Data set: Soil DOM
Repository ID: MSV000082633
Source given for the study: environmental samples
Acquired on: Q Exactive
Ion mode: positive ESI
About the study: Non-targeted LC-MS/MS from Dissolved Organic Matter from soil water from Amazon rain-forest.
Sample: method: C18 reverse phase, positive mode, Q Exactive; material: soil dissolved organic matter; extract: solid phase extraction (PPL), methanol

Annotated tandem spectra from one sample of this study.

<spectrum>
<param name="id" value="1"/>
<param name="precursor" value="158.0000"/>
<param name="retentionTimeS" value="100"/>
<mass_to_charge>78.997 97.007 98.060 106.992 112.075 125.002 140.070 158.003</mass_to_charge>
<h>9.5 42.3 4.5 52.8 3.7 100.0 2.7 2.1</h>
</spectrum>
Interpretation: No annotation.

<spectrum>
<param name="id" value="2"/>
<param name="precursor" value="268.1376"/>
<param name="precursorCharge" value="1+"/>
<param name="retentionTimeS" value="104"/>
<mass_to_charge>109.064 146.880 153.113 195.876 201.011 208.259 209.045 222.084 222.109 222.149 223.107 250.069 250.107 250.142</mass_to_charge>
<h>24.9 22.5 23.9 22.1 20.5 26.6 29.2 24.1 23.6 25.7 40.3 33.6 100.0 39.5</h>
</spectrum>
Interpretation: Not annotated.

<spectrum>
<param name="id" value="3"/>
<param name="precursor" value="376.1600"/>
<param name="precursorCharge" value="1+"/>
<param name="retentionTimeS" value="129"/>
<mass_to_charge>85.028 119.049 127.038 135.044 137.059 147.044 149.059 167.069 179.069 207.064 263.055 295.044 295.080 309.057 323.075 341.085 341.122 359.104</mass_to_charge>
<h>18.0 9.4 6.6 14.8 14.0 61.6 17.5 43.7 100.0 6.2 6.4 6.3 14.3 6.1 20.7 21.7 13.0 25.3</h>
<assignment>"C4H5O2+" "C8H7O+" "C6H7O3+" "C8H7O2+" "C8H9O2+" "C9H7O2+" "C9H9O2+" "C9H11O3+" "C10H11O3+" "" "C13H11O6+" "" "C14H15O7+ loss of C2H11NO2" "" "" "" "C16H21O8+ loss of H2O + NH3" ""</assignment>
</spectrum>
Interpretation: Ion C16H26NO9+, likely [M+NH4]+ of C16H22O9; structure open. Estimated probability 0.93.
Candidates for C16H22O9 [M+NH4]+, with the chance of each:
COc1cc(C2OC3OC(CO)C(O)C(O)C3OC2CO)ccc1O 0.04
COc1cc(C2OC2CO)ccc1OC1OC(CO)C(O)C(O)C1O (in silico) 0.04
COc1cc(C2OC3C(OC2CO)OC(CO)C(O)C3O)ccc1O 0.03
other 0.89

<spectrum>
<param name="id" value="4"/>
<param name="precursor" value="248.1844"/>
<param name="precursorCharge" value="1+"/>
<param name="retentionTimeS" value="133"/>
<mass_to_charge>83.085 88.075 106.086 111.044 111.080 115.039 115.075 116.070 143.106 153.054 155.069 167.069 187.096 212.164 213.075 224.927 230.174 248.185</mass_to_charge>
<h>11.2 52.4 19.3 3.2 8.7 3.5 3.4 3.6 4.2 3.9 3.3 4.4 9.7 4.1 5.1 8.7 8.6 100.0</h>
<assignment>"C6H11+" "C4H10NO+" "C4H12NO2+" "C6H7O2+" "C7H11O+" "C5H7O3+" "C6H11O2+" "C5H10NO2+" "C8H15O2+" "" "" "" "" "C12H22NO2+ loss of 2 H2O" "" "" "C12H24NO3+ loss of H2O" "C12H26NO4+ (precursor)"</assignment>
</spectrum>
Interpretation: The ion is C12H26NO4+. Estimated probability 0.99.

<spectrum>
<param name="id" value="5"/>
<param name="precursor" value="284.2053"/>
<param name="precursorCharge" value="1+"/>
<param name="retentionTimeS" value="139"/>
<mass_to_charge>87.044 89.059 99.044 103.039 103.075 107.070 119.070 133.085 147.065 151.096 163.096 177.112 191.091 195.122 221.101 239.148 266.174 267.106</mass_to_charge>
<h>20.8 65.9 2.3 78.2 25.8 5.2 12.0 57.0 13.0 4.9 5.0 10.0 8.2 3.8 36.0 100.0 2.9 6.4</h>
<assignment>"C4H7O2+" "C4H9O2+" "" "C4H7O3+" "C5H11O2+" "C4H11O3+" "C5H11O3+" "C6H13O3+" "C6H11O4+" "C6H15O4+" "" "" "" "" "" "C10H23O6+ loss of C2H7N" "" ""</assignment>
</spectrum>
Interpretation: Ion C12H30NO6+, likely [M+NH4]+ of C12H26O6; structure open. Estimated probability 0.90.

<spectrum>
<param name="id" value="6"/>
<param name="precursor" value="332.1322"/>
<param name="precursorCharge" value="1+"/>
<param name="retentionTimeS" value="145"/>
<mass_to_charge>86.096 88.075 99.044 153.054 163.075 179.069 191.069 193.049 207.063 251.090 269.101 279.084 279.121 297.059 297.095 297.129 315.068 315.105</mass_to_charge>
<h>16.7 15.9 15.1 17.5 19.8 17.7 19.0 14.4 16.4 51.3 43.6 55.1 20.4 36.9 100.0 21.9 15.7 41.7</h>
<assignment>"C5H12N+" "C4H10NO+" "C5H7O2+" "C8H9O3+" "C10H11O2+" "C10H11O3+" "C11H11O3+" "" "" "C13H15O5+ loss of CH7NO3" "C13H17O6+ loss of CH5NO2" "C14H15O6+ loss of 2 H2O + NH3" "" "" "C14H17O7+ loss of H2O + NH3" "" "" ""</assignment>
</spectrum>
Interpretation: The ion is C14H22NO8+. Estimated probability 0.94.

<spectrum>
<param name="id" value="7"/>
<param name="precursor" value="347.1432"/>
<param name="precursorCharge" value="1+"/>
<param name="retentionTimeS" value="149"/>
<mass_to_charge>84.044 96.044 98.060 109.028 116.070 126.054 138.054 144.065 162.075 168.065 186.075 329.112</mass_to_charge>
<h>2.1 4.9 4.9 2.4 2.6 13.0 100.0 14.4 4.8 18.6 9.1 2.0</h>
<assignment>"" "C5H6NO+" "C5H8NO+" "" "" "C6H8NO2+" "C7H8NO2+" "C6H10NO3+" "C6H12NO4+" "C8H10NO3+" "C8H12NO4+" ""</assignment>
</spectrum>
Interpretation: The ion is C14H23N2O8+. Estimated probability 0.99.

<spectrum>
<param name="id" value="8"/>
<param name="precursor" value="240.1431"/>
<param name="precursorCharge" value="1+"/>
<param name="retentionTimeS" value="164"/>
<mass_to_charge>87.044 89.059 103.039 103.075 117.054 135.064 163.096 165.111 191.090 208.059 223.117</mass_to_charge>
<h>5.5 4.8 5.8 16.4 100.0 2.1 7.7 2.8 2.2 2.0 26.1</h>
<assignment>"C4H7O2+" "C4H9O2+" "C4H7O3+" "C5H11O2+" "C5H9O3+" "" "C7H15O4+ loss of C2H7NO2" "" "" "" "C9H19O6+ loss of NH3"</assignment>
</spectrum>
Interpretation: The ion is C9H22NO6+. Class: Carboxylic acids and derivatives. Estimated probability 1.00.

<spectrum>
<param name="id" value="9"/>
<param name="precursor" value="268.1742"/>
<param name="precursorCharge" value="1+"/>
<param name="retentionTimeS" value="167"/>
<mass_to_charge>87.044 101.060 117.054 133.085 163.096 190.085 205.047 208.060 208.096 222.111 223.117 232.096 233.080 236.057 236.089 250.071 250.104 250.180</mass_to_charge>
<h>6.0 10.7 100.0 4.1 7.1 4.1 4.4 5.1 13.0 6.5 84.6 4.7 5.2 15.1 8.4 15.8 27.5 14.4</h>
<assignment>"C4H7O2+" "C5H9O2+" "C5H9O3+" "C6H13O3+" "C7H15O4+" "" "" "" "" "" "C9H19O6+ loss of C2H7N" "" "" "" "" "" "" ""</assignment>
</spectrum>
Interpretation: Ion C11H26NO6+, likely [M+NH4]+ of C11H22O6; structure open. Estimated probability 0.94.
Candidates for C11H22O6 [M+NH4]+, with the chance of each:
methyl 2-[2-[2-(2-ethoxyethoxy)ethoxy]ethoxy]acetate, CCOCCOCCOCCOCC(=O)OC 0.11
other 0.89

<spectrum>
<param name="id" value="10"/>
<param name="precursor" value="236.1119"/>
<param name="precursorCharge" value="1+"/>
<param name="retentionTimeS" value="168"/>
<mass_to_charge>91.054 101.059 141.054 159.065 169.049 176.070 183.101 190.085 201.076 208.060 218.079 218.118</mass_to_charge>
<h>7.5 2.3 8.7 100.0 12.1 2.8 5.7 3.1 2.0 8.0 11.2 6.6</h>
<assignment>"C7H7+" "" "C7H9O3+ loss of C2H9NO3" "C7H11O4+ loss of C2H7NO2" "C8H9O4+ loss of CH9NO2" "" "" "" "" "" "" ""</assignment>
</spectrum>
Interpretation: The ion is C9H18NO6+. Estimated probability 0.96.
Candidates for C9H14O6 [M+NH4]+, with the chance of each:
triacetin, CC(=O)OCC(COC(C)=O)OC(C)=O 0.30
other 0.70

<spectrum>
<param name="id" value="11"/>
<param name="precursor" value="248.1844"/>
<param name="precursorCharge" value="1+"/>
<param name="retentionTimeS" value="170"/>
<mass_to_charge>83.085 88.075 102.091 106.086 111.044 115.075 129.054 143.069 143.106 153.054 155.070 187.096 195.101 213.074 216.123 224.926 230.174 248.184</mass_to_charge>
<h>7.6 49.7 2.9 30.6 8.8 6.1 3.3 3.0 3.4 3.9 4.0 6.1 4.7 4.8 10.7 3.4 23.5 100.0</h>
<assignment>"C6H11+" "C4H10NO+" "C5H12NO+" "C4H12NO2+" "C6H7O2+" "C6H11O2+" "C6H9O3+" "" "C8H15O2+" "" "" "" "" "" "" "" "C12H24NO3+ loss of H2O" "C12H26NO4+ (precursor)"</assignment>
</spectrum>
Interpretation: The ion is C12H26NO4+. Estimated probability 0.99.

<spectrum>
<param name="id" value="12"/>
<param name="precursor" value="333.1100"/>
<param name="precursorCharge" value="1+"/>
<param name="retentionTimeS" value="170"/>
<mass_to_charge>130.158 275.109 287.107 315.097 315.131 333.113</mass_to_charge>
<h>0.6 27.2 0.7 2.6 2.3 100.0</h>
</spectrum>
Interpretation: Not annotated.

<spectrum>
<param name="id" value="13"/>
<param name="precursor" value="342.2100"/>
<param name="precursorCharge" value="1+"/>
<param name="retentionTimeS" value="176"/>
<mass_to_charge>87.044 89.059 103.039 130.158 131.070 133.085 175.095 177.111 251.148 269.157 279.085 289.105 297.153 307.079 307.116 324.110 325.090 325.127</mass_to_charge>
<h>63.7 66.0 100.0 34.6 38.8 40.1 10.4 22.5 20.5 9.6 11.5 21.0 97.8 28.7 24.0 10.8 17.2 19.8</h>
<assignment>"C4H7O2+" "C4H9O2+" "C4H7O3+" "" "C6H11O3+" "C6H13O3+" "C8H15O4+" "C8H17O4+" "C11H23O6+ loss of C3H9NO2" "" "" "" "C12H25O8+ loss of C2H7N" "" "" "" "" ""</assignment>
</spectrum>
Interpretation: The ion is C14H32NO8+. Estimated probability 0.96.

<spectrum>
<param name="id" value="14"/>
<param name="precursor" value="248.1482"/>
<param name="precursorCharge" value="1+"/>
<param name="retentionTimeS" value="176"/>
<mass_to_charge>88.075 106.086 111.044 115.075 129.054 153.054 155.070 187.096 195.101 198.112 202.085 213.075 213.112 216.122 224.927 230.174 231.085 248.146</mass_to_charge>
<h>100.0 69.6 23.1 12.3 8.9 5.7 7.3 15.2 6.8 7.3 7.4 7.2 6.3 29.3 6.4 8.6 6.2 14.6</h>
<assignment>"C4H10NO+" "C4H12NO2+" "C6H7O2+" "C6H11O2+" "C6H9O3+" "C8H9O3+ loss of C3H13NO2" "C8H11O3+ loss of C3H11NO2" "C9H15O4+ loss of C2H7NO" "C11H15O3+ loss of 2 H2O + NH3" "C10H16NO3+ loss of CH6O2" "" "" "C11H17O4+ loss of H2O + NH3" "C10H18NO4+ loss of CH4O" "" "" "" "C11H22NO5+ (precursor)"</assignment>
</spectrum>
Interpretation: Ion C11H22NO5+, likely [M+H]+ of C11H21NO5; structure open. Estimated probability 0.97.
Candidates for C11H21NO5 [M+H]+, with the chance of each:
7-[bis(2-hydroxyethyl)amino]-7-oxoheptanoic acid, O=C(O)CCCCCC(=O)N(CCO)CCO 0.08
O=C(O)CCCCCC(=O)OCCNCCO (in silico) 0.06
other 0.86

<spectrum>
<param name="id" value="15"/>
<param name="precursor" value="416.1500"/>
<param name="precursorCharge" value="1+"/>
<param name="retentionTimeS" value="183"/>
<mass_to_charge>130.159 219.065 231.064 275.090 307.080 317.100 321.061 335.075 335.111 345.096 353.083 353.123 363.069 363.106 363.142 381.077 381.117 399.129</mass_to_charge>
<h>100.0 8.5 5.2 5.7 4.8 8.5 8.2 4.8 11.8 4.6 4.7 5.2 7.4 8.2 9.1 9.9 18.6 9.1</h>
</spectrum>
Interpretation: No confident match or formula.

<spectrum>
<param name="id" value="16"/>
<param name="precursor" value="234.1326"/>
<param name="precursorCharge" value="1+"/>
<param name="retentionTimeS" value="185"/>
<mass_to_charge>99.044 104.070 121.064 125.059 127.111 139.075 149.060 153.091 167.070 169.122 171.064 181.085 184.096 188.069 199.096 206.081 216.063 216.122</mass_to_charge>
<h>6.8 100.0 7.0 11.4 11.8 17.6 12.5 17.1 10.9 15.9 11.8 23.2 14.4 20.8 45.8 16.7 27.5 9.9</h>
<assignment>"C5H7O2+" "" "C8H9O+" "C7H9O2+" "C8H15O+" "C8H11O2+ loss of C2H9NO3" "C9H9O2+ loss of CH11NO3" "C9H13O2+ loss of CH7NO3" "C9H11O3+ loss of CH9NO2" "" "C8H11O4+ loss of C2H9NO" "C10H13O3+ loss of 2 H2O + NH3" "C9H14NO3+ loss of CH6O2" "" "C10H15O4+ loss of H2O + NH3" "" "" "C10H18NO4+ loss of H2O"</assignment>
</spectrum>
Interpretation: The ion is C10H20NO5+. Estimated probability 0.99.

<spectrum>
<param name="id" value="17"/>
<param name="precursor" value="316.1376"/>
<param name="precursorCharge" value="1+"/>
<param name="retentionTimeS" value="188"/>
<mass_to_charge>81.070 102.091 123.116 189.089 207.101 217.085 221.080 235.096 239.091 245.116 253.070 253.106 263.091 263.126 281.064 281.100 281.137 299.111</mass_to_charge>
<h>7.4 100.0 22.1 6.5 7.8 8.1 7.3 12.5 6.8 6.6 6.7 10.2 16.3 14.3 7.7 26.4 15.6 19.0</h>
<assignment>"C6H9+" "" "C9H15+" "C12H13O2+" "C12H15O3+" "C13H13O3+ loss of CH9NO4" "C12H13O4+ loss of C2H9NO3" "C13H15O4+ loss of CH7NO3" "C12H15O5+ loss of C2H7NO2" "" "C12H13O6+ loss of C2H9NO" "C13H17O5+ loss of CH5NO2" "C14H15O5+ loss of 2 H2O + NH3" "" "" "C14H17O6+ loss of H2O + NH3" "" "C14H19O7+ loss of NH3"</assignment>
</spectrum>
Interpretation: The ion is C14H22NO7+. Estimated probability 1.00.

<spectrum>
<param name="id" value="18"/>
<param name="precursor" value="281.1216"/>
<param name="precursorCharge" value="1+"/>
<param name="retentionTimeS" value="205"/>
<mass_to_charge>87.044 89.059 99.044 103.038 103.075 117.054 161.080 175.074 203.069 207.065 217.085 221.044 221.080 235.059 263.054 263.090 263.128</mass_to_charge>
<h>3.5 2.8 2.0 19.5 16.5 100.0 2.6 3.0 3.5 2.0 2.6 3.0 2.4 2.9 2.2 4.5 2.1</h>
<assignment>"" "" "" "C4H7O3+" "C5H11O2+" "C5H9O3+" "" "" "" "" "" "" "" "" "" "" ""</assignment>
</spectrum>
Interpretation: Ion C11H21O8+, likely [M+H]+ of C11H20O8; structure open. Estimated probability 0.94.
Candidates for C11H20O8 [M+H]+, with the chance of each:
COC(=O)COCCOCCOCCOCC(=O)O 0.51
other 0.49

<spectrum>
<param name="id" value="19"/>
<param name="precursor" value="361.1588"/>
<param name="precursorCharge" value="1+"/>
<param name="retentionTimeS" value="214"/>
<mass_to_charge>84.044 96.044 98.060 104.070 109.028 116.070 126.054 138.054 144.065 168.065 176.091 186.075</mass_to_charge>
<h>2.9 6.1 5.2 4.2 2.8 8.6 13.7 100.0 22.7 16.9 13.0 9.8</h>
<assignment>"" "C5H6NO+" "C5H8NO+" "C4H10NO2+" "" "C5H10NO2+" "C6H8NO2+" "C7H8NO2+" "C6H10NO3+" "C8H10NO3+" "C7H14NO4+" "C8H12NO4+"</assignment>
</spectrum>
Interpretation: Best ion formula, uncertain: C15H25N2O8+. Estimated probability 0.62.
Candidates, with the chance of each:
COC(=O)C(C)NC(=O)C(C)OC1C(O)C2COC(O2)C1NC(C)=O as [M+H]+ (in silico) 0.09
COC(=O)C(C)NC(=O)C(C)OC1C(O)C(CO)OC(O)C1NC(C)=O as [M+H-H2O]+ (in silico) 0.04
other 0.87

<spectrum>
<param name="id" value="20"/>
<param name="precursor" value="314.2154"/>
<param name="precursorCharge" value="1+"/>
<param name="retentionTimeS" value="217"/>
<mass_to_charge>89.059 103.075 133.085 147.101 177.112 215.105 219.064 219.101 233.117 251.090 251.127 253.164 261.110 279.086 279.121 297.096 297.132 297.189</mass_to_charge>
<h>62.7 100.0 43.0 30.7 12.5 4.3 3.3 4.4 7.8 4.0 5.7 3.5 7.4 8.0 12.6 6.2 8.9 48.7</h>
<assignment>"C4H9O2+" "C5H11O2+" "C6H13O3+" "C7H15O3+" "" "" "" "" "" "" "" "" "" "" "" "" "" "C13H29O7+ loss of NH3"</assignment>
</spectrum>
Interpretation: Ion C13H32NO7+, likely [M+NH4]+ of C13H28O7; structure open. Estimated probability 0.99.
Candidates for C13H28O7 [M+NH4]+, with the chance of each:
hexaethylene glycol monomethyl ether, COCCOCCOCCOCCOCCOCCO 0.46
other 0.54

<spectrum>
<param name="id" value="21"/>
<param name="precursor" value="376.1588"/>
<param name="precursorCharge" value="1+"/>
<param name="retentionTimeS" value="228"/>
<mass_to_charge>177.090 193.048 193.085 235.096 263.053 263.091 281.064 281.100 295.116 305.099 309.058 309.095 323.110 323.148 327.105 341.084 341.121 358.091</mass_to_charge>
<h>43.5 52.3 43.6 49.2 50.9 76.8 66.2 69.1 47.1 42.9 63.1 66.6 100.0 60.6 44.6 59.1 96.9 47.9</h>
<assignment>"C11H13O2+" "C10H9O4+" "C11H13O3+" "C13H15O4+" "" "C14H15O5+" "C13H13O7+ loss of C3H13NO2" "C14H17O6+ loss of C2H9NO3" "C15H19O6+ loss of CH7NO3" "" "" "C15H17O7+ loss of CH9NO2" "C16H19O7+ loss of 2 H2O + NH3" "" "C15H19O8+ loss of CH7NO" "" "C16H21O8+ loss of H2O + NH3" ""</assignment>
</spectrum>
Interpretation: Ion C16H26NO9+, likely [M+NH4]+ of C16H22O9; structure open. Estimated probability 0.94.

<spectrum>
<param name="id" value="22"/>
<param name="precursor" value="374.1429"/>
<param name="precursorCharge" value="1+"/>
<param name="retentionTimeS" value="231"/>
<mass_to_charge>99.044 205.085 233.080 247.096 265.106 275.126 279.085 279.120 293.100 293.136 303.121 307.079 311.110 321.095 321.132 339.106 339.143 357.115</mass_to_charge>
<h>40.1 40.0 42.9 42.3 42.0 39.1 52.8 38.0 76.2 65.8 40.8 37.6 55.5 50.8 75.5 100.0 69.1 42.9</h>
<assignment>"C5H7O2+" "C12H13O3+" "C13H13O4+" "C14H15O4+" "C14H17O5+" "" "C14H15O6+ loss of C2H9NO3" "" "C15H17O6+ loss of CH7NO3" "" "" "" "C15H19O7+ loss of CH5NO2" "C16H17O7+ loss of 2 H2O + NH3" "" "C16H19O8+ loss of H2O + NH3" "" ""</assignment>
</spectrum>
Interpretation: Ion C16H24NO9+, likely [M+NH4]+ of C16H20O9; structure open. Estimated probability 0.95.

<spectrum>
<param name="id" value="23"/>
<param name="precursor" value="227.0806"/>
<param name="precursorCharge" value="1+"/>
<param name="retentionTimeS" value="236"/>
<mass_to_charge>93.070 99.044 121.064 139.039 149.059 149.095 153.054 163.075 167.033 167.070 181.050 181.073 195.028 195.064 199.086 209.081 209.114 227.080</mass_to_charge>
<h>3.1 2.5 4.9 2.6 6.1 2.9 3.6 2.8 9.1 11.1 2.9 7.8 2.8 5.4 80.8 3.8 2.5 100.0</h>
<assignment>"" "" "" "" "C9H9O2+ loss of C4H2N2" "" "" "" "" "" "" "" "" "" "C12H11N2O+ loss of CO" "" "" "C13H11N2O2+ (precursor)"</assignment>
</spectrum>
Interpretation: Ion C13H11N2O2+, likely [M+H]+ of C13H10N2O2; structure open. Estimated probability 0.98.

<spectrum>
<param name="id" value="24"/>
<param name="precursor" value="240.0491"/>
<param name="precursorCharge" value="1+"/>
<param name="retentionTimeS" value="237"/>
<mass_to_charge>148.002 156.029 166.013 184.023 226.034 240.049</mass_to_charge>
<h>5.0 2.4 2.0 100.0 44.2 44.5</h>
<assignment>"" "" "" "C7H6NO5+ loss of C3H4O" "C9H8NO6+ loss of CH2" "C10H10NO6+ (precursor)"</assignment>
</spectrum>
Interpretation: Best ion formula, uncertain: C10H10NO6+. Estimated probability 0.89.
Candidates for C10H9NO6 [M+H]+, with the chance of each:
2,6-bis(methoxycarbonyl)pyridine-4-carboxylic acid, COC(=O)c1cc(C(=O)O)cc(C(=O)OC)n1 0.41
4,6-bis(methoxycarbonyl)pyridine-2-carboxylic acid, COC(=O)c1cc(C(=O)O)nc(C(=O)OC)c1 0.05
other 0.54

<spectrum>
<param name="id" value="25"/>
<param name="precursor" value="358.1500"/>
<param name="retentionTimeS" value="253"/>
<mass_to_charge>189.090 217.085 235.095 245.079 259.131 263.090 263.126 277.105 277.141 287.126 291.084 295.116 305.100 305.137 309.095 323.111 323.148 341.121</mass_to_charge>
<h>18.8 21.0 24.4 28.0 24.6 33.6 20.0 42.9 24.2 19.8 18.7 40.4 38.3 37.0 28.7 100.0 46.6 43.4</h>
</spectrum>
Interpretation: Unassigned.

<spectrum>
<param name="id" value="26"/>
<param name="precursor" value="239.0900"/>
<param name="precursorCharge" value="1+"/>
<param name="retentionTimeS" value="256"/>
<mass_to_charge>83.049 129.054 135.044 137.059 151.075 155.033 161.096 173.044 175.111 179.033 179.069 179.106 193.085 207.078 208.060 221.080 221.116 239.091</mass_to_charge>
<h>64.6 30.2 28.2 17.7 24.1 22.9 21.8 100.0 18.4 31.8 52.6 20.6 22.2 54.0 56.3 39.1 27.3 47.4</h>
<assignment>"C5H7O+" "C6H9O3+" "C8H7O2+" "C8H9O2+" "C9H11O2+ loss of C3H4O3" "C7H7O4+ loss of C5H8O" "C11H13O+ loss of CH2O4" "C7H9O5+ loss of C5H6" "" "C9H7O4+ loss of C3H8O" "C10H11O3+ loss of C2H4O2" "" "C11H13O3+ loss of CH2O2" "" "" "C12H13O4+ loss of H2O" "" "C12H15O5+ (precursor)"</assignment>
</spectrum>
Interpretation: Ion C12H15O5+, likely [M+H]+ of C12H14O5; structure open. Estimated probability 0.93.
Candidates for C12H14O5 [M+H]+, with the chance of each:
trichodion, CC=CC1OC2=C(C(=O)CC(C)O2)C(=O)C1O 0.16
other 0.84

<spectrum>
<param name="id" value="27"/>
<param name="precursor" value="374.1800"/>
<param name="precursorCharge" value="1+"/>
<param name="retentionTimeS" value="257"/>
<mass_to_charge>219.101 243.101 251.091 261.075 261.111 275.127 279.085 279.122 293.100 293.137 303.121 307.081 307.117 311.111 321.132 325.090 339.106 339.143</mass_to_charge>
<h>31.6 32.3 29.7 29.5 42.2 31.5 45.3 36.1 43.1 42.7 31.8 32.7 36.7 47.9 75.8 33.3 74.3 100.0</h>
<assignment>"" "C15H15O3+" "" "C14H13O5+" "C15H17O4+" "C16H19O4+ loss of CH9NO4" "C14H15O6+ loss of C3H13NO2" "C15H19O5+ loss of C2H9NO3" "C15H17O6+ loss of C2H11NO2" "C16H21O5+ loss of CH7NO3" "C17H19O5+ loss of H9NO3" "" "C16H19O6+ loss of CH9NO2" "C15H19O7+ loss of C2H9NO" "C17H21O6+ loss of 2 H2O + NH3" "" "" "C17H23O7+ loss of H2O + NH3"</assignment>
</spectrum>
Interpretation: Ion C17H28NO8+, likely [M+NH4]+ of C17H24O8; structure open. Estimated probability 0.97.

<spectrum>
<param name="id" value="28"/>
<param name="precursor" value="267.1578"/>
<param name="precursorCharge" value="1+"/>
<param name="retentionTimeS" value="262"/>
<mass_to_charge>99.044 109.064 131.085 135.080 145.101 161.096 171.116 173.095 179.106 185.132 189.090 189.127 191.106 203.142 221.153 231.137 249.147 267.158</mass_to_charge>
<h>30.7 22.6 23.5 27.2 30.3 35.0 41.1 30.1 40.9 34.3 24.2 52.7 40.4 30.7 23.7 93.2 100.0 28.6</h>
<assignment>"C5H7O2+" "C7H9O+" "C10H11+" "C9H11O+" "C11H13+" "C11H13O+" "C13H15+ loss of C2H8O4" "C12H13O+ loss of C3H10O3" "C11H15O2+ loss of C4H8O2" "C14H17+ loss of CH6O4" "C12H13O2+ loss of C3H10O2" "C13H17O+ loss of C2H6O3" "C12H15O2+ loss of C3H8O2" "C14H19O+ loss of CH2O2 + H2O" "C14H21O2+ loss of CH2O2" "C15H19O2+ loss of 2 H2O" "C15H21O3+ loss of H2O" "C15H23O4+ (precursor)"</assignment>
</spectrum>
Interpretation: The ion is C15H23O4+. Estimated probability 1.00.

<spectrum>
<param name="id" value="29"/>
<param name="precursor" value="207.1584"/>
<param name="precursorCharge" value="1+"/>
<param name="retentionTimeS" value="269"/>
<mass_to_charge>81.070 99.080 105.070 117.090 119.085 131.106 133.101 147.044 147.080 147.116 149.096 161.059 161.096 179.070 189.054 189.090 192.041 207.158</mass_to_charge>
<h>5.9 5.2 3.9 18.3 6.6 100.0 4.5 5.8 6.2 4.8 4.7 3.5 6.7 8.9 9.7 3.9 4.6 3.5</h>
<assignment>"C6H9+" "C6H11O+" "" "C6H13O2+ loss of C4H10O2" "C9H11+ loss of CH12O4" "C7H15O2+ loss of C3H8O2" "" "" "" "" "" "" "" "" "" "" "" "C10H23O4+ (precursor)"</assignment>
</spectrum>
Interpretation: Ion C10H23O4+, likely [M+H]+ of C10H22O4; structure open. Estimated probability 0.97.
